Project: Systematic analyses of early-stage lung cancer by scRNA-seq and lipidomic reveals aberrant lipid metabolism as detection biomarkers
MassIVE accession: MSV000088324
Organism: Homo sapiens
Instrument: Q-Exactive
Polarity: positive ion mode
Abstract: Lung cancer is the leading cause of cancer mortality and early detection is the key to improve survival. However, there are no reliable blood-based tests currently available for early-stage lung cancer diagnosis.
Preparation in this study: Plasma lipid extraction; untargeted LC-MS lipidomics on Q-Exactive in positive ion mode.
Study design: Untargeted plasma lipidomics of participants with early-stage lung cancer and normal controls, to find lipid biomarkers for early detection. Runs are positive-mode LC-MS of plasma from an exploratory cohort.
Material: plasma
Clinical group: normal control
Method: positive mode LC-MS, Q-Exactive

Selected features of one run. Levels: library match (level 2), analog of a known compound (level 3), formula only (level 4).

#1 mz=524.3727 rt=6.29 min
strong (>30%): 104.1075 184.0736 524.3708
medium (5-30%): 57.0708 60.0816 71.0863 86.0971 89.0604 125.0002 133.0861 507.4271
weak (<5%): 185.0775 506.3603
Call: LPC 18:0, C26H54NO7P, [M+H]+; lysophosphatidylcholine by its class-specific fragments.
Annotated peaks: 524.3708 C26H55NO7P+ precursor; 506.3603 C26H53NO6P+ (loss of H2O); 125.0002 C2H6O4P+; 104.1075 C5H14NO+; 86.0971 C5H12N+; 71.0863 C5H11+; 60.0816 C3H10N+; 57.0708 C4H9+

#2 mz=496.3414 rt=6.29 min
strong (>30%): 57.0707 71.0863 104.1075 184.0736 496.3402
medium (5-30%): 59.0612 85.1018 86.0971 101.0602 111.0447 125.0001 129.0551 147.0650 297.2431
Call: Lipid: LPC 16:0 (C24H50NO7P, [M+H]+). The spectrum gives chain length, not branching or attachment site.
Annotated peaks: 496.3402 C24H51NO7P+ precursor; 297.2431 C18H33O3+ (loss of C6H18NO4P); 147.0650 C6H11O4+; 129.0551 C6H9O3+; 125.0001 C2H6O4P+; 111.0447 C6H7O2+; 104.1075 C5H14NO+; 101.0602 C5H9O2+; 86.0971 C5H12N+; 85.1018 C6H13+; 71.0863 C5H11+; 57.0707 C4H9+

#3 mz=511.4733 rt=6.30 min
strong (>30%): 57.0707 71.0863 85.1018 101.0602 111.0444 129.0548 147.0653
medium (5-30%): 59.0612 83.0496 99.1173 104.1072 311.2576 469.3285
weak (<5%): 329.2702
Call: The ion is C32H63O4+. Likely class: Fatty Acyls. Confidence 0.99.
Annotated peaks: 329.2702 C19H37O4+ (loss of C13H26); 311.2576 C19H35O3+; 147.0653 C6H11O4+; 129.0548 C6H9O3+; 111.0444 C6H7O2+; 101.0602 C5H9O2+; 99.1173 C7H15+; 85.1018 C6H13+; 83.0496 C5H7O+; 71.0863 C5H11+; 57.0707 C4H9+

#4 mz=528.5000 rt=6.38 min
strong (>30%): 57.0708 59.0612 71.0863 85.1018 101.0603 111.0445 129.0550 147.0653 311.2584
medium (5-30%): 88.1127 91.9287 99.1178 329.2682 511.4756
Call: The ion is C32H66NO4+. Likely class: Fatty Acyls. Confidence 1.00.
Annotated peaks: 511.4756 C32H63O4+ (loss of NH3); 329.2682 C19H37O4+ (loss of C13H29N); 147.0653 C6H11O4+; 129.0550 C6H9O3+; 111.0445 C6H7O2+; 101.0603 C5H9O2+; 99.1178 C7H15+; 85.1018 C6H13+; 71.0863 C5H11+; 57.0708 C4H9+

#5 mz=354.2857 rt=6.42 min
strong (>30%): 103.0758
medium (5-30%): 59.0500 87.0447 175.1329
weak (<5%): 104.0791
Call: Ion C17H40NO6+, likely [M+NH4]+ of C17H36O6; structure open. Confidence 0.95.
Chance of each structure for C17H36O6 [M+NH4]+: 42% CCCCOCCOCCOCOCCOCCOCCCC; 58% none of these
Annotated peaks: 175.1329 C9H19O3+ (loss of C8H21NO3); 103.0758 C5H11O2+; 87.0447 C4H7O2+; 59.0500 C3H7O+

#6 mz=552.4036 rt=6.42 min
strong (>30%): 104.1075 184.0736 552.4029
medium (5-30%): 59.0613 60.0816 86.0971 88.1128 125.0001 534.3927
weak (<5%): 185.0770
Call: [M+H]+ of LPC 20:0, C28H58NO7P (rule-based lipid annotation). The spectrum gives chain length, not branching or attachment site.
Annotated peaks: 552.4029 C28H59NO7P+ precursor; 534.3927 C28H57NO6P+ (loss of H2O); 125.0001 C2H6O4P+; 104.1075 C5H14NO+; 88.1128 C5H14N+; 86.0971 C5H12N+; 60.0816 C3H10N+

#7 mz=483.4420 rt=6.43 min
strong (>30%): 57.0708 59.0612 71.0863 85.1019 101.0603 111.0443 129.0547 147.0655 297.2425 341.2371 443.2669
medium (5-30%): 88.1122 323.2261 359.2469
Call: Ion C30H59O4+, likely [M+H]+ of C30H58O4; structure open. Confidence 0.98.
Chance of each structure for C30H58O4 [M+H]+: 17% bis(10-methylundecyl) hexanedioate, CC(C)CCCCCCCCCOC(=O)CCCCC(=O)OCCCCCCCCCC(C)C; 15% didodecyl hexanedioate, CCCCCCCCCCCCOC(=O)CCCCC(=O)OCCCCCCCCCCCC; 5% bis(2-ethyldecyl) hexanedioate, CCCCCCCCC(CC)COC(=O)CCCCC(=O)OCC(CC)CCCCCCCC; 4% bis(2-butyloctyl) hexanedioate, CCCCCCC(CCCC)COC(=O)CCCCC(=O)OCC(CCCC)CCCCCC; 59% none of these
Annotated peaks: 297.2425 C18H33O3+ (loss of C12H26O); 147.0655 C6H11O4+; 129.0547 C6H9O3+; 111.0443 C6H7O2+; 101.0603 C5H9O2+; 85.1019 C6H13+; 71.0863 C5H11+; 57.0708 C4H9+

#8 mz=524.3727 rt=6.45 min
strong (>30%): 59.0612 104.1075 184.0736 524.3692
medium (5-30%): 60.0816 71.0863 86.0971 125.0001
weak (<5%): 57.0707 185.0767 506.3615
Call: lysophosphatidylcholine; LPC 18:0; C26H54NO7P; [M+H]+. Branching and the place of the chain on the backbone are not determined.
Annotated peaks: 524.3692 C26H55NO7P+ precursor; 506.3615 C26H53NO6P+ (loss of H2O); 125.0001 C2H6O4P+; 104.1075 C5H14NO+; 86.0971 C5H12N+; 71.0863 C5H11+; 60.0816 C3H10N+; 57.0707 C4H9+

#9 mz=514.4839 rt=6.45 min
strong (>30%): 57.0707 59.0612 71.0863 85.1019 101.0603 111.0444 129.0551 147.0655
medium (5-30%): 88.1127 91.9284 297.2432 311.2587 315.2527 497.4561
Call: The ion is C31H64NO4+. Likely class: Fatty Acyls. Confidence 1.00.
Annotated peaks: 497.4561 C31H61O4+ (loss of NH3); 315.2527 C18H35O4+ (loss of C13H29N); 147.0655 C6H11O4+; 129.0551 C6H9O3+; 111.0444 C6H7O2+; 101.0603 C5H9O2+; 85.1019 C6H13+; 71.0863 C5H11+; 57.0707 C4H9+

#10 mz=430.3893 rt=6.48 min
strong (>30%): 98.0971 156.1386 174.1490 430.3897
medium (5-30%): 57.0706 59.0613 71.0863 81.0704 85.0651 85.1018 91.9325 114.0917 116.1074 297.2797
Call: Ion C25H52NO4+, likely [M+H]+ of C25H51NO4; structure open. Confidence 0.97.
Chance of each structure for C25H51NO4 [M+H]+: 19% CCCCCCCCCCCCCCCC(=O)OC(C)CN(CC(C)O)CC(C)O (in silico); 81% none of these
Annotated peaks: 430.3897 C25H52NO4+ precursor; 297.2797 C19H37O2+ (loss of C6H15NO2); 174.1490 C9H20NO2+; 156.1386 C9H18NO+; 116.1074 C6H14NO+; 114.0917 C6H12NO+; 98.0971 C6H12N+; 85.1018 C6H13+; 85.0651 C5H9O+; 81.0704 C6H9+; 71.0863 C5H11+; 57.0706 C4H9+

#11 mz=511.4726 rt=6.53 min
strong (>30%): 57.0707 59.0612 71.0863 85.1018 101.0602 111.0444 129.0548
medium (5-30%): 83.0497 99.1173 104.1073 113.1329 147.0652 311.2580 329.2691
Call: The ion is C32H63O4+. Confidence 0.99.
Annotated peaks: 329.2691 C19H37O4+ (loss of C13H26); 311.2580 C19H35O3+; 147.0652 C6H11O4+; 129.0548 C6H9O3+; 113.1329 C8H17+; 111.0444 C6H7O2+; 101.0602 C5H9O2+; 99.1173 C7H15+; 85.1018 C6H13+; 83.0497 C5H7O+; 71.0863 C5H11+; 57.0707 C4H9+

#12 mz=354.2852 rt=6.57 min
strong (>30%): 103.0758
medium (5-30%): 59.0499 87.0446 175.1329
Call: Ion C17H40NO6+, likely [M+NH4]+ of C17H36O6; structure open. Confidence 0.95.
Chance of each structure for C17H36O6 [M+NH4]+: 42% CCCCOCCOCCOCOCCOCCOCCCC; 58% none of these
Annotated peaks: 175.1329 C9H19O3+ (loss of C8H21NO3); 103.0758 C5H11O2+; 87.0446 C4H7O2+; 59.0499 C3H7O+

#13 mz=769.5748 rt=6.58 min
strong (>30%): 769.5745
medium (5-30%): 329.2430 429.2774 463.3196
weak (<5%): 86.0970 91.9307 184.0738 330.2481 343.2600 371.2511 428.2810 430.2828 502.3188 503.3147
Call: Unassigned.

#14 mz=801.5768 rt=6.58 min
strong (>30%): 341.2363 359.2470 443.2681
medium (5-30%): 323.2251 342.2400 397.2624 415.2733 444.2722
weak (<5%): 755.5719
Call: No annotation.

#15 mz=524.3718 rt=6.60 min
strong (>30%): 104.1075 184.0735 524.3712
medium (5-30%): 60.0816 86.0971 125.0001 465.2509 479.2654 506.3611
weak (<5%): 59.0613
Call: LPC 18:0, C26H54NO7P, [M+H]+; lysophosphatidylcholine by its class-specific fragments. Branching and the place of the chain on the backbone are not determined.
Annotated peaks: 524.3712 C26H55NO7P+ precursor; 506.3611 C26H53NO6P+ (loss of H2O); 125.0001 C2H6O4P+; 104.1075 C5H14NO+; 86.0971 C5H12N+; 60.0816 C3H10N+

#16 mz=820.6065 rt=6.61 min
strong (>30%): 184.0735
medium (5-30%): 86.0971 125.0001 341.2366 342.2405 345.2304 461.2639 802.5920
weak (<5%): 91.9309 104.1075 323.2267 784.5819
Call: Not annotated.

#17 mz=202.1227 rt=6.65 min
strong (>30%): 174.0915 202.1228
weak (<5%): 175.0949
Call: The ion is C13H16NO+. Confidence 1.00.
Annotated peaks: 202.1228 C13H16NO+ precursor; 174.0915 C11H12NO+ (loss of C2H4)

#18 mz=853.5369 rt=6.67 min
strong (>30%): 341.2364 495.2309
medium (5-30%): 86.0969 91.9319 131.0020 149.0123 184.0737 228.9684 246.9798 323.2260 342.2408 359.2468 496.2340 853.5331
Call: Unassigned.

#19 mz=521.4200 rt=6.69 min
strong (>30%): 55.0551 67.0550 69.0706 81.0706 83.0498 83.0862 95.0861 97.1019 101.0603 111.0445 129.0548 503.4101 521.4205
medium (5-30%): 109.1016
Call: Level 4: C32H57O5+.
Annotated peaks: 521.4205 C32H57O5+ precursor; 503.4101 C32H55O4+ (loss of H2O); 129.0548 C6H9O3+; 111.0445 C6H7O2+; 109.1016 C8H13+; 101.0603 C5H9O2+; 97.1019 C7H13+; 95.0861 C7H11+; 83.0862 C6H11+; 83.0498 C5H7O+; 81.0706 C6H9+; 69.0706 C5H9+; 67.0550 C5H7+; 55.0551 C4H7+

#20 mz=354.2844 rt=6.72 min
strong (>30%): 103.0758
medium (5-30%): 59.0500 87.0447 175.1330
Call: Ion C17H40NO6+, likely [M+NH4]+ of C17H36O6; structure open. Confidence 0.95.
Chance of each structure for C17H36O6 [M+NH4]+: 42% CCCCOCCOCCOCOCCOCCOCCCC; 58% none of these
Annotated peaks: 175.1330 C9H19O3+ (loss of C8H21NO3); 103.0758 C5H11O2+; 87.0447 C4H7O2+; 59.0500 C3H7O+

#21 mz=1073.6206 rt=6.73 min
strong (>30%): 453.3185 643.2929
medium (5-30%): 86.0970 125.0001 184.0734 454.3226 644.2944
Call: Not annotated.

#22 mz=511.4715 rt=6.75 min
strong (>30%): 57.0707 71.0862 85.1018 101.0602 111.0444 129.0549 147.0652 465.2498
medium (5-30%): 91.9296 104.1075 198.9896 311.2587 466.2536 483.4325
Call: The ion is C32H63O4+. Likely class: Fatty Acyls. Confidence 0.99.
Annotated peaks: 311.2587 C19H35O3+; 147.0652 C6H11O4+; 129.0549 C6H9O3+; 111.0444 C6H7O2+; 101.0602 C5H9O2+; 85.1018 C6H13+; 71.0862 C5H11+; 57.0707 C4H9+

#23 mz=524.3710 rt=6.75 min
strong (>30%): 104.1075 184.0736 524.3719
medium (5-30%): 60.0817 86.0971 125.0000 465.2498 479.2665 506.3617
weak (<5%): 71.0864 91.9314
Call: Fragments are those of a lysophosphatidylcholine. Mass fits LPC 18:0, C26H54NO7P, as [M+H]+.
Annotated peaks: 524.3719 C26H55NO7P+ precursor; 506.3617 C26H53NO6P+ (loss of H2O); 125.0000 C2H6O4P+; 104.1075 C5H14NO+; 86.0971 C5H12N+; 71.0864 C5H11+; 60.0817 C3H10N+

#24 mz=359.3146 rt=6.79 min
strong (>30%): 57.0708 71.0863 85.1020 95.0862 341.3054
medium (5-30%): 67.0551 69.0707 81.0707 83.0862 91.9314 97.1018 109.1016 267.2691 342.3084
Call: MG 18:0, C21H42O4, [M+H]+ (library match). Branching and the place of the chain on the backbone are not determined.
Annotated peaks: 341.3054 C21H41O3+ (loss of H2O); 267.2691 C18H35O+ (loss of C3H8O3); 109.1016 C8H13+; 97.1018 C7H13+; 95.0862 C7H11+; 85.1020 C6H13+; 83.0862 C6H11+; 81.0707 C6H9+; 71.0863 C5H11+; 69.0707 C5H9+; 67.0551 C5H7+; 57.0708 C4H9+

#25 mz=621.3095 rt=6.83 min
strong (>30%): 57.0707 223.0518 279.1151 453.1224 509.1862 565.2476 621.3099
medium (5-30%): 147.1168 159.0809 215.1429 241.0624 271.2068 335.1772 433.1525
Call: The ion is C33H51O7P2+. Confidence 0.98.
Annotated peaks: 621.3099 C33H51O7P2+ precursor; 565.2476 C29H43O7P2+ (loss of C4H8); 509.1862 C25H35O7P2+ (loss of C8H16); 453.1224 C21H27O7P2+ (loss of C12H24); 271.2068 C19H27O+; 241.0624 C11H14O4P+; 215.1429 C15H19O+; 159.0809 C11H11O+; 147.1168 C11H15+; 57.0707 C4H9+

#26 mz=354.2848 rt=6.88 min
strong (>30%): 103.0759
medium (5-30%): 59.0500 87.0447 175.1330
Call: Ion C17H40NO6+, likely [M+NH4]+ of C17H36O6; structure open. Confidence 0.95.
Chance of each structure for C17H36O6 [M+NH4]+: 42% CCCCOCCOCCOCOCCOCCOCCCC; 58% none of these
Annotated peaks: 175.1330 C9H19O3+ (loss of C8H21NO3); 103.0759 C5H11O2+; 87.0447 C4H7O2+; 59.0500 C3H7O+

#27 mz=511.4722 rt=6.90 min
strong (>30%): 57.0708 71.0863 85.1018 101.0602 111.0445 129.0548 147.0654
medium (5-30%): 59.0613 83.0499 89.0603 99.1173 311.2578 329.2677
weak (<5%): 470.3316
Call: The ion is C32H63O4+. Likely class: Fatty Acyls. Confidence 0.99.
Annotated peaks: 329.2677 C19H37O4+ (loss of C13H26); 311.2578 C19H35O3+; 147.0654 C6H11O4+; 129.0548 C6H9O3+; 111.0445 C6H7O2+; 101.0602 C5H9O2+; 99.1173 C7H15+; 85.1018 C6H13+; 83.0499 C5H7O+; 71.0863 C5H11+; 57.0708 C4H9+

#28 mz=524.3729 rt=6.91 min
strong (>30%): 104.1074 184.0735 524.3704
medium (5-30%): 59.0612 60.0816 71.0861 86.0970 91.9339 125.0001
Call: [M+H]+ of LPC 18:0, C26H54NO7P (rule-based lipid annotation). Branching and the place of the chain on the backbone are not determined.
Annotated peaks: 524.3704 C26H55NO7P+ precursor; 125.0001 C2H6O4P+; 104.1074 C5H14NO+; 86.0970 C5H12N+; 71.0861 C5H11+; 60.0816 C3H10N+

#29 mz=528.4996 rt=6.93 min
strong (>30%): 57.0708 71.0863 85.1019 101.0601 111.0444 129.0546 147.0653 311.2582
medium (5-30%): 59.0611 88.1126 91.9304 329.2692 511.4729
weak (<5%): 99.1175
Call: The ion is C32H66NO4+. Confidence 0.95.
Annotated peaks: 511.4729 C32H63O4+ (loss of NH3); 329.2692 C19H37O4+ (loss of C13H29N); 147.0653 C6H11O4+; 129.0546 C6H9O3+; 111.0444 C6H7O2+; 101.0601 C5H9O2+; 99.1175 C7H15+; 85.1019 C6H13+; 71.0863 C5H11+; 57.0708 C4H9+

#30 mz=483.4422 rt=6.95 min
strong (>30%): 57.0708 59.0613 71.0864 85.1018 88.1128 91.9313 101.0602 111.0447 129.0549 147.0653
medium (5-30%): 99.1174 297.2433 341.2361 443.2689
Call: Ion C30H59O4+, likely [M+H]+ of C30H58O4; structure open. Confidence 0.96.
Chance of each structure for C30H58O4 [M+H]+: 17% bis(10-methylundecyl) hexanedioate, CC(C)CCCCCCCCCOC(=O)CCCCC(=O)OCCCCCCCCCC(C)C; 15% didodecyl hexanedioate, CCCCCCCCCCCCOC(=O)CCCCC(=O)OCCCCCCCCCCCC; 5% bis(2-ethyldecyl) hexanedioate, CCCCCCCCC(CC)COC(=O)CCCCC(=O)OCC(CC)CCCCCCCC; 4% bis(2-butyloctyl) hexanedioate, CCCCCCC(CCCC)COC(=O)CCCCC(=O)OCC(CCCC)CCCCCC; 59% none of these
Annotated peaks: 297.2433 C18H33O3+ (loss of C12H26O); 147.0653 C6H11O4+; 129.0549 C6H9O3+; 111.0447 C6H7O2+; 101.0602 C5H9O2+; 99.1174 C7H15+; 85.1018 C6H13+; 71.0864 C5H11+; 57.0708 C4H9+

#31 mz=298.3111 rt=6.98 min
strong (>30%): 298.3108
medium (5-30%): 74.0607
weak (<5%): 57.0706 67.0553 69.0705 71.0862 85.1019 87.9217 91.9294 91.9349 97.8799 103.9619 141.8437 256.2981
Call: Ion C19H40NO+, likely [M+H]+ of C19H39NO; structure open. Confidence 0.94.
Chance of each structure for C19H39NO [M+H]+: 18% N-hexadecyl-N-methylacetamide, CCCCCCCCCCCCCCCCN(C)C(C)=O; 82% none of these
Annotated peaks: 298.3108 C19H40NO+ precursor; 85.1019 C6H13+; 74.0607 C3H8NO+; 71.0862 C5H11+; 69.0705 C5H9+; 67.0553 C5H7+; 57.0706 C4H9+

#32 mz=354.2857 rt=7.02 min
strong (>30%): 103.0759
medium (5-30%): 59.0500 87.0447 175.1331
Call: Ion C17H40NO6+, likely [M+NH4]+ of C17H36O6; structure open. Confidence 0.95.
Chance of each structure for C17H36O6 [M+NH4]+: 42% CCCCOCCOCCOCOCCOCCOCCCC; 58% none of these
Annotated peaks: 175.1331 C9H19O3+ (loss of C8H21NO3); 103.0759 C5H11O2+; 87.0447 C4H7O2+; 59.0500 C3H7O+

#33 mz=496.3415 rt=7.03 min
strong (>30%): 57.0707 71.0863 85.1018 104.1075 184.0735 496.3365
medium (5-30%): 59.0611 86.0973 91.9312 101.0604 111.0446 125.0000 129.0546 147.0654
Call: LPC 16:0, C24H50NO7P, [M+H]+; lysophosphatidylcholine by its class-specific fragments. The spectrum gives chain length, not branching or attachment site.
Annotated peaks: 496.3365 C24H51NO7P+ precursor; 147.0654 C6H11O4+; 129.0546 C6H9O3+; 125.0000 C2H6O4P+; 111.0446 C6H7O2+; 104.1075 C5H14NO+; 101.0604 C5H9O2+; 86.0973 C5H12N+; 85.1018 C6H13+; 71.0863 C5H11+; 57.0707 C4H9+
